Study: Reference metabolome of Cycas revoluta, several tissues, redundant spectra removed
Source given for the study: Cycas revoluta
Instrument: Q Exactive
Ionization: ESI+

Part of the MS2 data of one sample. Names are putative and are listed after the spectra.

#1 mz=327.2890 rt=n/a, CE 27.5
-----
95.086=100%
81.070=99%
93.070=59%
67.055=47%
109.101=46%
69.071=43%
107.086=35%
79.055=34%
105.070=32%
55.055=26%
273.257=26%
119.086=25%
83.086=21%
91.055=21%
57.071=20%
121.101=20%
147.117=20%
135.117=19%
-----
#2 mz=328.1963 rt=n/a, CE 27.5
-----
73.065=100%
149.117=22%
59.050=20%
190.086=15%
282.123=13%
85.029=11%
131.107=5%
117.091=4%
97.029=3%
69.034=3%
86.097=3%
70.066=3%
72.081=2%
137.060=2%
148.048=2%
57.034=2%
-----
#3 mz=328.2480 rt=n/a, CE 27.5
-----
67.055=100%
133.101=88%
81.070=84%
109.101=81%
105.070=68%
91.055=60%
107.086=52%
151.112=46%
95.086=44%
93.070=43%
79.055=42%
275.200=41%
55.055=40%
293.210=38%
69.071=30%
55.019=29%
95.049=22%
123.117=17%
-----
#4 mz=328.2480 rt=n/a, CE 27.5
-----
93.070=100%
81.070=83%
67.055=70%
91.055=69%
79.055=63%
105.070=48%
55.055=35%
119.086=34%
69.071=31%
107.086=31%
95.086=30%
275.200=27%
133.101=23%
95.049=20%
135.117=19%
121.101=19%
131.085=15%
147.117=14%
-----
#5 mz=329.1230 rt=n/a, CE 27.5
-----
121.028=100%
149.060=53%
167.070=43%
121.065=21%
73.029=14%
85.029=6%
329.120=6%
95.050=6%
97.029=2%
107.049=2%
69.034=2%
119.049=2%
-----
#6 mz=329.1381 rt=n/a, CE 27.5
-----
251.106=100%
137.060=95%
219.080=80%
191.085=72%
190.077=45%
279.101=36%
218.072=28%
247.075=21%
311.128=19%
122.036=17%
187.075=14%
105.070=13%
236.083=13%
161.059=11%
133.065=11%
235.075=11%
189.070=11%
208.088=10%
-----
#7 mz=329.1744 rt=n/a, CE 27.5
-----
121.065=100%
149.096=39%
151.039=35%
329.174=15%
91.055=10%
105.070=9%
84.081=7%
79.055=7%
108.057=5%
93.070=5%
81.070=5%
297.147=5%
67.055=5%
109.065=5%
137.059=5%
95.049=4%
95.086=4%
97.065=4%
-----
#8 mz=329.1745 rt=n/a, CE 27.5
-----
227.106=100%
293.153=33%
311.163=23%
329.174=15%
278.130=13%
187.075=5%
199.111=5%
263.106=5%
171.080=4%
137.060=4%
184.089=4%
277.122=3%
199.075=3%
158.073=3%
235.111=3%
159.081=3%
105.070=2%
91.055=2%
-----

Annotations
1 (327.2890): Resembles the [M+H]+ spectrum of FA 18:2;O (m/z 297.2424); the precursor differs by +C2H6. So [M+H]+ of C20H38O3. The formula is firmer than the structure.
Peaks:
m/z 55.055 C4H7+
m/z 57.071 C4H9+
m/z 67.055 C5H7+
m/z 69.071 C5H9+
m/z 79.055 C6H7+
m/z 81.070 C6H9+
m/z 83.086 C6H11+
m/z 91.055 C7H7+
m/z 93.070 C7H9+
m/z 95.086 C7H11+
m/z 105.070 C8H9+
m/z 107.086 C8H11+
m/z 109.101 C8H13+
m/z 119.086 C9H11+
m/z 121.101 C9H13+
m/z 135.117 C10H15+
m/z 147.117 C11H15+
m/z 273.257 C20H33+ (3 H2O lost)
2 (328.1963): Likely formula C13H26O8 ([M+NH4]+, ion C13H30NO8+). Estimated probability 0.95.
Peaks:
m/z 59.050 C3H7O+
m/z 73.065 C4H9O+
m/z 85.029 C4H5O2+
m/z 131.107 C7H15O2+
m/z 149.117 C7H17O3+
3 (328.2480): Likely formula C18H30O4 ([M+NH4]+, ion C18H34NO4+).
Peaks:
m/z 55.019 C3H3O+
m/z 55.055 C4H7+
m/z 67.055 C5H7+
m/z 69.071 C5H9+
m/z 79.055 C6H7+
m/z 81.070 C6H9+
m/z 91.055 C7H7+
m/z 93.070 C7H9+
m/z 95.049 C6H7O+
m/z 95.086 C7H11+
m/z 105.070 C8H9+
m/z 107.086 C8H11+
m/z 109.101 C8H13+
m/z 123.117 C9H15+
m/z 133.101 C10H13+
m/z 151.112 C10H15O+
m/z 275.200 C18H27O2+ (2 H2O + NH3 lost)
m/z 293.210 C18H29O3+ (H2O + NH3 lost)
4 (328.2480): Likely formula C18H30O4 ([M+NH4]+, ion C18H34NO4+). Estimated probability 0.95.
Peaks:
m/z 55.055 C4H7+
m/z 67.055 C5H7+
m/z 69.071 C5H9+
m/z 79.055 C6H7+
m/z 81.070 C6H9+
m/z 91.055 C7H7+
m/z 93.070 C7H9+
m/z 95.049 C6H7O+
m/z 95.086 C7H11+
m/z 105.070 C8H9+
m/z 107.086 C8H11+
m/z 119.086 C9H11+
m/z 121.101 C9H13+
m/z 131.085 C10H11+
m/z 133.101 C10H13+
m/z 135.117 C10H15+
m/z 147.117 C11H15+
m/z 275.200 C18H27O2+ (2 H2O + NH3 lost)
5 (329.1230): Level 2: 1-(4-hydroxyphenyl)-3-[(2R,3R,4S,5S,6R)-3,4,5-trihydroxy-6-(hydroxymethyl)oxan-2-yl]oxypropan-1-one | C15H20O8 | [M+H]+ | O=C(CCOC1OC(CO)C(O)C(O)C1O)c1ccc(O)cc1 Regioisomers cannot be ruled out by MS2.
Peaks:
m/z 73.029 C3H5O2+
m/z 85.029 C4H5O2+
m/z 95.050 C6H7O+
m/z 97.029 C5H5O2+
m/z 119.049 C8H7O+
m/z 121.028 C7H5O2+
m/z 121.065 C8H9O+
m/z 149.060 C9H9O2+
m/z 167.070 C9H11O3+
m/z 329.120 precursor
6 (329.1381): Ion formula C19H21O5+; adduct and structure open.
Peaks:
m/z 105.070 C8H9+
m/z 122.036 C7H6O2+•
m/z 133.065 C9H9O+
m/z 137.060 C8H9O2+
m/z 161.059 C10H9O2+
m/z 187.075 C12H11O2+
m/z 190.077 C15H10+•
m/z 191.085 C15H11+
m/z 208.088 C15H12O+•
m/z 218.072 C16H10O+•
m/z 219.080 C16H11O+
m/z 235.075 C16H11O2+ (C3H10O3 lost)
m/z 236.083 C16H12O2+•
m/z 247.075 C17H11O2+ (C2H10O3 lost)
m/z 251.106 C17H15O2+ (C2H6O3 lost)
m/z 279.101 C18H15O3+ (CH6O2 lost)
m/z 311.128 C19H19O4+ (H2O lost)
7 (329.1744): Ion formula C20H25O4+; adduct and structure open. Estimated probability 0.99.
Peaks:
m/z 67.055 C5H7+
m/z 79.055 C6H7+
m/z 81.070 C6H9+
m/z 91.055 C7H7+
m/z 93.070 C7H9+
m/z 95.049 C6H7O+
m/z 95.086 C7H11+
m/z 97.065 C6H9O+
m/z 105.070 C8H9+
m/z 109.065 C7H9O+
m/z 121.065 C8H9O+
m/z 137.059 C8H9O2+
m/z 149.096 C10H13O+
m/z 151.039 C8H7O3+
m/z 329.174 precursor
8 (329.1745): Ion formula C20H25O4+; adduct and structure open. Estimated probability 1.00.
Peaks:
m/z 171.080 C12H11O+
m/z 187.075 C12H11O2+
m/z 199.111 C14H15O+
m/z 227.106 C15H15O2+
m/z 263.106 C18H15O2+ (C2H10O2 lost)
m/z 278.130 C19H18O2+•
m/z 293.153 C20H21O2+ (2 H2O lost)
m/z 311.163 C20H23O3+ (H2O lost)
m/z 329.174 precursor
